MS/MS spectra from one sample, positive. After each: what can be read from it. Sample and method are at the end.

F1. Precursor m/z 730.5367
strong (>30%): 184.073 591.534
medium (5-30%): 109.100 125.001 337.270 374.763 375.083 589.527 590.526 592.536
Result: phosphatidylcholine; PC 32:2; C40H76NO8P; [M+H]+. Only the total of carbons and double bonds is known. Elutes at 8.0 min.
Assigned peaks: m/z 125.001 C2H6O4P+ | m/z 184.073 C5H15NO4P+ | m/z 590.526 C34H73NO4P+ | m/z 591.534 C38H71O4+

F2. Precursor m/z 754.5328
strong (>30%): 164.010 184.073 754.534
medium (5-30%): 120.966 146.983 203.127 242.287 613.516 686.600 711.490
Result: Ion formula C40H78NNaO8P+; adduct and structure open. Another ion of the same compound would help confirm this. Estimated probability 0.93. Elutes at 13.1 min.
Assigned peaks: m/z 146.983 C4H4O4P+ | m/z 203.127 C10H19O4+ | m/z 613.516 C38H70NaO4+ | m/z 711.490 C38H73NaO8P+ (loss of C2H5N) | m/z 754.534 precursor

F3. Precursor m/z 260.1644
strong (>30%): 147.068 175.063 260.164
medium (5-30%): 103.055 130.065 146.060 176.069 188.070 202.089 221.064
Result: Likely formula C16H21NO2 ([M+H]+, ion C16H22NO2+). Class: Quinolines and derivatives. Estimated probability 0.94. Elutes at 6.9 min.
Chance of each structure for C16H21NO2 [M+H]+: 2-heptyl-3-hydroxy-4(1H)-Quinolone, CCCCCCCc1nc2ccccc2c(O)c1O, p=0.19 | not listed, p=0.81
Assigned peaks: m/z 103.055 C8H7+ | m/z 130.065 C9H8N+ | m/z 146.060 C9H8NO+ | m/z 188.070 C11H10NO2+ (loss of C5H12) | m/z 260.164 precursor

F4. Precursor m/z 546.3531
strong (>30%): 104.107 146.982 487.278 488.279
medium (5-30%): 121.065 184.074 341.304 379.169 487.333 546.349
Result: Lipid LPC 18:0 or its isomer PC O-18:0 (C26H54NO7P, [M+Na]+); chains and positions are not fixed. Estimated probability 0.91. Elutes at 7.4 min.
Assigned peaks: m/z 104.107 C5H14NO+ | m/z 121.065 C8H9O+ | m/z 146.982 C2H5NaO4P+ | m/z 341.304 C21H41O3+ | m/z 487.278 C23H45NaO7P+ (loss of C3H9N) | m/z 546.349 precursor

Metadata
Organism listed for the study: Homo sapiens
Acquired on: maXis
Preparation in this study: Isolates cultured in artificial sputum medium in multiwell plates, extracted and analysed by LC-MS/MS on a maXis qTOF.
Run details: medium: artificial sputum medium; material: culture
Dataset: CF Strains ASM Media
